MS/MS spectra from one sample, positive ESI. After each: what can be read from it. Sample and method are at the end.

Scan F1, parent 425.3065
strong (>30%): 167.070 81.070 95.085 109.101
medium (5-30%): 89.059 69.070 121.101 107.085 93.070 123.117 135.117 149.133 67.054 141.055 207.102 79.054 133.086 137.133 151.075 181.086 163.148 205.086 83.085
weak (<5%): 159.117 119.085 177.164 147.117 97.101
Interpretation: C28H41O3+; most likely C28H40O3 as [M+H]+. No structure assigned. It comes off at 988 s.
Assigned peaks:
- 67.054: C5H7+
- 69.070: C5H9+
- 79.054: C6H7+
- 81.070: C6H9+
- 83.085: C6H11+
- 93.070: C7H9+
- 95.085: C7H11+
- 97.101: C7H13+
- 107.085: C8H11+
- 109.101: C8H13+
- 119.085: C9H11+
- 121.101: C9H13+
- 123.117: C9H15+
- 135.117: C10H15+
- 137.133: C10H17+
- 141.055: C7H9O3+
- 147.117: C11H15+
- 149.133: C11H17+
- 151.075: C9H11O2+
- 159.117: C12H15+
- 163.148: C12H19+
- 167.070: C9H11O3+
- 177.164: C13H21+
- 181.086: C10H13O3+
- 205.086: C12H13O3+
- 207.102: C12H15O3+
Structure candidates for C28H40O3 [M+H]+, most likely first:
- COC1=CC(=O)C(C)=C(CC=C(C)CCC=C(C)CCC=C(C)CCC=C(C)C)C1=O 0.45
- COC1=CC(=O)C(CC=C(C)CCC=C(C)CCC=C(C)CCC=C(C)C)=C(C)C1=O (in silico) 0.03
- none of these 0.52

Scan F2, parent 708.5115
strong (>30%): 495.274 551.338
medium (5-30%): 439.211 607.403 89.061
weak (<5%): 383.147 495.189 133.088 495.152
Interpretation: Unassigned. It comes off at 989 s.

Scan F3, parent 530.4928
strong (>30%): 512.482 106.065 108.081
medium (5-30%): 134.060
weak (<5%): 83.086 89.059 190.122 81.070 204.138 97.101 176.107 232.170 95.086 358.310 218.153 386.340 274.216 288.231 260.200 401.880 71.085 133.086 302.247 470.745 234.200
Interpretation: Ion formula probably C35H64NO2+. It comes off at 1005 s.
Assigned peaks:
- 83.086: C6H11+
- 106.065: C7H8N+
- 108.081: C7H10N+
- 134.060: C8H8NO+
- 512.482: C35H62NO+ (H2O lost)

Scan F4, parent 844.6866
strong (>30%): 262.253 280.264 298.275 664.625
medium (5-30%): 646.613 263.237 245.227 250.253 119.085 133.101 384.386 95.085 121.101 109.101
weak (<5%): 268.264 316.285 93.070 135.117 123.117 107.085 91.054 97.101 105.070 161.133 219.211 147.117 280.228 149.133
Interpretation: C48H94NO10+; most likely C48H93NO10 as [M+H]+. No structure assigned. It comes off at 1018 s.
Assigned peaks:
- 93.070: C7H9+
- 95.085: C7H11+
- 109.101: C8H13+
- 119.085: C9H11+
- 121.101: C9H13+
- 133.101: C10H13+
- 245.227: C18H29+
- 250.253: C17H32N+
- 262.253: C18H32N+
- 263.237: C18H31O+
- 268.264: C17H34NO+
- 280.264: C18H34NO+
- 298.275: C18H36NO2+
- 316.285: C18H38NO3+
- 646.613: C42H80NO3+
- 664.625: C42H82NO4+

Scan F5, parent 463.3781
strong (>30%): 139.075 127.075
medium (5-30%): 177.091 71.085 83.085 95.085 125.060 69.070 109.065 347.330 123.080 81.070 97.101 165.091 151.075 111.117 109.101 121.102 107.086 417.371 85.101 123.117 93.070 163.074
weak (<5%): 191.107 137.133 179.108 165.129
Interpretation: Composition C29H51O4+; not identified further. It comes off at 1019 s.
Assigned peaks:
- 69.070: C5H9+
- 71.085: C5H11+
- 81.070: C6H9+
- 83.085: C6H11+
- 85.101: C6H13+
- 93.070: C7H9+
- 95.085: C7H11+
- 97.101: C7H13+
- 107.086: C8H11+
- 109.065: C7H9O+
- 109.101: C8H13+
- 111.117: C8H15+
- 121.102: C9H13+
- 123.080: C8H11O+
- 123.117: C9H15+
- 125.060: C7H9O2+
- 127.075: C7H11O2+
- 137.133: C10H17+
- 139.075: C8H11O2+
- 151.075: C9H11O2+
- 165.091: C10H13O2+
- 177.091: C11H13O2+
- 191.107: C12H15O2+
- 347.330: C24H43O+
- 417.371: C28H49O2+ (CH2O2 lost)

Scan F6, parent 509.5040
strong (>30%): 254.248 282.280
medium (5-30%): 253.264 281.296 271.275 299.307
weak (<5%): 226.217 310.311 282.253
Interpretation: C32H65N2O2+; most likely C32H64N2O2 as [M+H]+. No structure assigned. Likely class: Fatty Acyls. It comes off at 1022 s.
Assigned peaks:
- 226.217: C14H28NO+
- 253.264: C16H33N2+
- 254.248: C16H32NO+
- 271.275: C16H35N2O+
- 282.280: C18H36NO+
- 299.307: C18H39N2O+
- 310.311: C20H40NO+
Structure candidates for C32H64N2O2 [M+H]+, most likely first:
- N-[2-(tetradecanoylamino)ethyl]hexadecanamide, CCCCCCCCCCCCCCCC(=O)NCCNC(=O)CCCCCCCCCCCCC 0.50
- none of these 0.50

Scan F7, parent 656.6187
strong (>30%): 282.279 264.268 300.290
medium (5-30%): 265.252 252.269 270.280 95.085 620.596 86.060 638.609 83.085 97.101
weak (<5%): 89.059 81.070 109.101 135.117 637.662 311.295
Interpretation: Composition C40H82NO5+; not identified further. It comes off at 1026 s.
Assigned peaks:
- 81.070: C6H9+
- 83.085: C6H11+
- 86.060: C4H8NO+
- 95.085: C7H11+
- 97.101: C7H13+
- 109.101: C8H13+
- 252.269: C17H34N+
- 264.268: C18H34N+
- 265.252: C18H33O+
- 270.280: C17H36NO+
- 282.279: C18H36NO+
- 300.290: C18H38NO2+
- 620.596: C40H78NO3+ (2 H2O lost)
- 638.609: C40H80NO4+ (H2O lost)

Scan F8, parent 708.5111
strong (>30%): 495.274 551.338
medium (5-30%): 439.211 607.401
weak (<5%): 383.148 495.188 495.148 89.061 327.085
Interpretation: No annotation. It comes off at 1031 s.

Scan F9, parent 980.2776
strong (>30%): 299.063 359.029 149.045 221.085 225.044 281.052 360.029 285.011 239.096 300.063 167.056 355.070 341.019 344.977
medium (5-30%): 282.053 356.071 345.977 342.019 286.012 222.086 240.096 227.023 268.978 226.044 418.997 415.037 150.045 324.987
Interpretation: Not annotated. It comes off at 1032 s.

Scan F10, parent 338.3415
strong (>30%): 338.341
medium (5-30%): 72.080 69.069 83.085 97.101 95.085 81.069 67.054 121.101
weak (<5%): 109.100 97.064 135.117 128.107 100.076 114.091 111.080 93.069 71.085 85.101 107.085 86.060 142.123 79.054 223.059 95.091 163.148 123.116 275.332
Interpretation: C22H44NO+; most likely C22H43NO as [M+H]+. No structure assigned. It comes off at 1040 s.
Assigned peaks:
- 67.054: C5H7+
- 69.069: C5H9+
- 71.085: C5H11+
- 72.080: C4H10N+
- 79.054: C6H7+
- 81.069: C6H9+
- 83.085: C6H11+
- 85.101: C6H13+
- 86.060: C4H8NO+
- 93.069: C7H9+
- 95.085: C7H11+
- 97.064: C6H9O+
- 97.101: C7H13+
- 100.076: C5H10NO+
- 107.085: C8H11+
- 109.100: C8H13+
- 111.080: C7H11O+
- 114.091: C6H12NO+
- 121.101: C9H13+
- 128.107: C7H14NO+
- 135.117: C10H15+
- 142.123: C8H16NO+
- 163.148: C12H19+
- 338.341: precursor

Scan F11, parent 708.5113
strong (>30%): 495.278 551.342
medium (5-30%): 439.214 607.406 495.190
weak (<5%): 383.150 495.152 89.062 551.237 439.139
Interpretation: Unknown. It comes off at 1056 s.

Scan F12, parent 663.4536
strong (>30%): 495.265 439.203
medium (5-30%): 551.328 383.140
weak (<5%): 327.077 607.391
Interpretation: No confident match or formula. It comes off at 1068 s.

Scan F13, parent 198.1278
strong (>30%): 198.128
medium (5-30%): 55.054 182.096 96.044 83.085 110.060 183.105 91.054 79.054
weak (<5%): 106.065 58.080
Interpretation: Composition C14H16N+; not identified further. It comes off at 1081 s.
Assigned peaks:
- 55.054: C4H7+
- 79.054: C6H7+
- 83.085: C6H11+
- 91.054: C7H7+
- 106.065: C7H8N+ (C7H8 lost)
- 182.096: C13H12N+ (CH4 lost)
- 183.105: C13H13N+•
- 198.128: precursor
Structure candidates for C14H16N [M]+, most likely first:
- dimethyl(diphenyl)azanium, C[N+](C)(c1ccccc1)c1ccccc1 0.12
- none of these 0.88

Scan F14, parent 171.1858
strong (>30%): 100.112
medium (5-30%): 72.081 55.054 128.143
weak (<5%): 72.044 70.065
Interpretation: Composition C10H23N2+; not identified further. It comes off at 1091 s.
Assigned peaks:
- 55.054: C4H7+
- 72.081: C4H10N+ (C6H13N lost)
- 100.112: C6H14N+ (C4H9N lost)
- 128.143: C8H18N+ (C2H5N lost)

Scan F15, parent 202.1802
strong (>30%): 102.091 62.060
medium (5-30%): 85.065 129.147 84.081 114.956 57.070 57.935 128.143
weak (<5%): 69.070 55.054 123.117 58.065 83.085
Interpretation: Putatively 4-Hydroxy-1-(2-hydroxyethyl)-2,2,6,6-tetramethylpiperidine (C11H23NO2, [M+H]+): CC1(C)CC(O)CC(C)(C)N1CCO. It comes off at 1092 s.
Assigned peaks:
- 55.054: C4H7+
- 57.070: C4H9+
- 58.065: C3H8N+
- 62.060: C2H8NO+
- 83.085: C6H11+
- 84.081: C5H10N+ tetrahydropyridinium (piperidine type)
- 85.065: C5H9O+
- 102.091: C5H12NO+
- 123.117: C9H15+ (C2H9NO2 lost)

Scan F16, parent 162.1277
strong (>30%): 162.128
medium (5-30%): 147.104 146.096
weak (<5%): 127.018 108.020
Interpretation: Composition C11H16N+; not identified further. It comes off at 1092 s.
Assigned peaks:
- 146.096: C10H12N+ (CH4 lost)
- 147.104: C10H13N+•
- 162.128: precursor

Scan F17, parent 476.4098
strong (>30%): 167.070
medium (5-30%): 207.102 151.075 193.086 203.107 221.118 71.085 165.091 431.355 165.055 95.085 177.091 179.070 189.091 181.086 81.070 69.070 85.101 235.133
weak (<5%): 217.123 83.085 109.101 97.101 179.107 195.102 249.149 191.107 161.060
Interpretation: Level 4: C30H53NO3 | [M+H]+. It comes off at 1094 s.
Assigned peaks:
- 69.070: C5H9+
- 71.085: C5H11+
- 81.070: C6H9+
- 83.085: C6H11+
- 85.101: C6H13+
- 95.085: C7H11+
- 109.101: C8H13+
- 151.075: C9H11O2+
- 165.055: C9H9O3+
- 165.091: C10H13O2+
- 167.070: C9H11O3+
- 177.091: C11H13O2+
- 179.070: C10H11O3+
- 181.086: C10H13O3+
- 189.091: C12H13O2+
- 193.086: C11H13O3+
- 203.107: C13H15O2+
- 207.102: C12H15O3+
- 217.123: C14H17O2+
- 221.118: C13H17O3+
- 235.133: C14H19O3+

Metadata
Organism: Piper
Instrument: Orbitrap ID-X
Preparation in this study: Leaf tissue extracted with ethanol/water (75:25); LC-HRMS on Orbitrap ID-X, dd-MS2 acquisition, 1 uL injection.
Material: leaf
Extract: ethanol/water 75:25
Method: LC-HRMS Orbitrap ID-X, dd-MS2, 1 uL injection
Project: Piper Plants LC-HRMS Screening
